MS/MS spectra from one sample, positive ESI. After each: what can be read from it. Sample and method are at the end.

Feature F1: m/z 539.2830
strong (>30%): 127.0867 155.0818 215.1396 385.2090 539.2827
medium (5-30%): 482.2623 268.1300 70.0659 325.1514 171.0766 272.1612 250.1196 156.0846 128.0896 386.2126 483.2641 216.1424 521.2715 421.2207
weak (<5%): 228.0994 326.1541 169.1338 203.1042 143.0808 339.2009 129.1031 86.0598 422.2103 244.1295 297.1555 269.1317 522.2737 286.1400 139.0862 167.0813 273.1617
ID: C24H39N6O8+; most likely C24H38N6O8 as [M+H]+. No structure assigned. Confidence 0.98. RT = 82 s.
Peak formulas, by exact mass: 539.2827 C24H39N6O8+ (precursor) | 521.2715 C24H37N6O7+ (H2O lost) | 482.2623 C22H36N5O7+ (C2H3NO lost) | 385.2090 C17H29N4O6+ | 325.1514 C14H21N4O5+ | 272.1612 C12H22N3O4+ | 268.1300 C12H18N3O4+ | 250.1196 C12H16N3O3+ | 228.0994 C9H14N3O4+ | 215.1396 C10H19N2O3+ | 171.0766 C7H11N2O3+ | 155.0818 C7H11N2O2+ | 127.0867 C6H11N2O+ | 70.0659 C4H8N+
Possible structures for C24H38N6O8 [M+H]+ (probability): 21% CC(C)C(NC(=O)C1CCCN1C(=O)CNC(=O)C1CC(O)CN1C(=O)C1CCCN1C(=O)CN)C(=O)O (in silico) | 79% not listed

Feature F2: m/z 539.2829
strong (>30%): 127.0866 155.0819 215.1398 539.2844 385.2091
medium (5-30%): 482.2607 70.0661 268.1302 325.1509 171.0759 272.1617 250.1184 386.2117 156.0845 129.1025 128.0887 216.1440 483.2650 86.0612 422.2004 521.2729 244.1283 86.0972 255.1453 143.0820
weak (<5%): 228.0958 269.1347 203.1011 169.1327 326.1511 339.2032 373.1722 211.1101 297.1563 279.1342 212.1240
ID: C24H39N6O8+; most likely C24H38N6O8 as [M+H]+. No structure assigned. Class: Polypeptides. Confidence 0.97. RT = 78 s.
Peak formulas, by exact mass: 539.2844 C24H39N6O8+ (precursor) | 521.2729 C24H37N6O7+ (H2O lost) | 482.2607 C22H36N5O7+ (C2H3NO lost) | 385.2091 C17H29N4O6+ | 325.1509 C14H21N4O5+ | 272.1617 C12H22N3O4+ | 268.1302 C12H18N3O4+ | 250.1184 C12H16N3O3+ | 215.1398 C10H19N2O3+ | 171.0759 C7H11N2O3+ | 155.0819 C7H11N2O2+ | 143.0820 C6H11N2O2+ | 129.1025 C6H13N2O+ | 127.0866 C6H11N2O+ | 86.0972 C5H12N+ | 86.0612 C4H8NO+ | 70.0661 C4H8N+
Possible structures for C24H38N6O8 [M+H]+ (probability): 21% CC(C)C(NC(=O)C1CCCN1C(=O)CNC(=O)C1CC(O)CN1C(=O)C1CCCN1C(=O)CN)C(=O)O (in silico) | 79% not listed

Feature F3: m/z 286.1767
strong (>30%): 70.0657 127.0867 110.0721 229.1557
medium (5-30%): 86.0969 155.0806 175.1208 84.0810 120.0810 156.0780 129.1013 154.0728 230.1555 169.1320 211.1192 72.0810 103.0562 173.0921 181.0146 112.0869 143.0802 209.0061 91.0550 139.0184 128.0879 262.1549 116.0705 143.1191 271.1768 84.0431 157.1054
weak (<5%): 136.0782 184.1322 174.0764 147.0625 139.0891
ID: C13H24N3O4+; most likely C13H23N3O4 as [M+H]+. No structure assigned. Confidence 0.93. RT = 81 s.
Peak formulas, by exact mass: 229.1557 C11H21N2O3+ (C2H3NO lost) | 184.1322 C10H18NO2+ | 174.0764 C7H12NO4+ | 173.0921 C7H13N2O3+ | 156.0780 C6H10N3O2+ | 155.0806 C7H11N2O2+ | 154.0728 C7H10N2O2+• | 143.1191 C7H15N2O+ | 129.1013 C6H13N2O+ | 127.0867 C6H11N2O+ | 120.0810 C8H10N+ | 116.0705 C5H10NO2+ | 112.0869 C5H10N3+ | 110.0721 C5H8N3+ | 91.0550 C7H7+ | 86.0969 C5H12N+ | 84.0810 C5H10N+ | 72.0810 C4H10N+ | 70.0657 C4H8N+
Possible structures for C13H23N3O4 [M+H]+ (probability): 15% Gly-Pro-Ile, CCC(C)C(NC(=O)C1CCCN1C(=O)CN)C(=O)O | 10% Gly-Pro-Leu, CC(C)CC(NC(=O)C1CCCN1C(=O)CN)C(=O)O | 75% not listed

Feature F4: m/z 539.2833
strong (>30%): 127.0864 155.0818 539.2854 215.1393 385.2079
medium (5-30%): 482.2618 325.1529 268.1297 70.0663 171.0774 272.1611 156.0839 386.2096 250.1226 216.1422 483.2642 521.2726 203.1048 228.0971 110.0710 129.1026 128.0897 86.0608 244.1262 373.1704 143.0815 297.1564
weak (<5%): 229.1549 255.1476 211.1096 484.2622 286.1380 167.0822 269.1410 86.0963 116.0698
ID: C24H39N6O8+; most likely C24H38N6O8 as [M+H]+. No structure assigned. Confidence 0.97. RT = 77 s.
Peak formulas, by exact mass: 539.2854 C24H39N6O8+ (precursor) | 521.2726 C24H37N6O7+ (H2O lost) | 482.2618 C22H36N5O7+ (C2H3NO lost) | 373.1704 C15H25N4O7+ | 272.1611 C12H22N3O4+ | 268.1297 C12H18N3O4+ | 250.1226 C17H16NO+ | 244.1262 C5H18N5O6+ | 229.1549 C11H21N2O3+ | 215.1393 C10H19N2O3+ | 203.1048 C9H11N6+ | 171.0774 C7H11N2O3+ | 155.0818 C7H11N2O2+ | 143.0815 C6H11N2O2+ | 129.1026 C6H13N2O+ | 127.0864 C6H11N2O+ | 110.0710 C5H8N3+ | 86.0608 C4H8NO+ | 70.0663 C4H8N+
Possible structures for C24H38N6O8 [M+H]+ (probability): 21% CC(C)C(NC(=O)C1CCCN1C(=O)CNC(=O)C1CC(O)CN1C(=O)C1CCCN1C(=O)CN)C(=O)O (in silico) | 79% not listed

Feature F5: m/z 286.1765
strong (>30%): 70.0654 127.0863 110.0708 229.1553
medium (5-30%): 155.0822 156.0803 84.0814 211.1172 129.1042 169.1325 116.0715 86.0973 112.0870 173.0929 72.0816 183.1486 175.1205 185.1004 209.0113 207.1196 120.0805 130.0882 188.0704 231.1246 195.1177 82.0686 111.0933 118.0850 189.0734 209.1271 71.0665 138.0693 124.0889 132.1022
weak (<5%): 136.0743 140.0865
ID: C13H24N3O4+; most likely C13H23N3O4 as [M+H]+. No structure assigned. Confidence 0.99. RT = 79 s.
Peak formulas, by exact mass: 229.1553 C11H21N2O3+ (C2H3NO lost) | 183.1486 C10H19N2O+ | 173.0929 C7H13N2O3+ | 156.0803 C11H10N+ | 155.0822 C7H11N2O2+ | 132.1022 C6H14NO2+ | 127.0863 C6H11N2O+ | 120.0805 C8H10N+ | 116.0715 C5H10NO2+ | 112.0870 C5H10N3+ | 110.0708 C5H8N3+ | 86.0973 C5H12N+ | 84.0814 C5H10N+ | 72.0816 C4H10N+ | 70.0654 C4H8N+
Possible structures for C13H23N3O4 [M+H]+ (probability): 25% Gly-Pro-Ile, CCC(C)C(NC(=O)C1CCCN1C(=O)CN)C(=O)O | 6% Gly-Pro-Leu, CC(C)CC(NC(=O)C1CCCN1C(=O)CN)C(=O)O | 69% not listed

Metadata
MS platform: impact HD
Preparation in this study: Anaerobic culture in diluted BHI, 48 h; extraction with 50% methanol-water; UltiMate 3000 UPLC, Kinetex C18 column (50x2.1 mm, 1.7 um), Bruker Maxis Impact Q-TOF, ESI positive mode.
Setting: anaerobic
Extract: methanol-water (4:1)
Material: culture medium
Time: 48 h
Medium: diluted BHI
Run type: medium control
Treatment: reference chemical compound mix
Project: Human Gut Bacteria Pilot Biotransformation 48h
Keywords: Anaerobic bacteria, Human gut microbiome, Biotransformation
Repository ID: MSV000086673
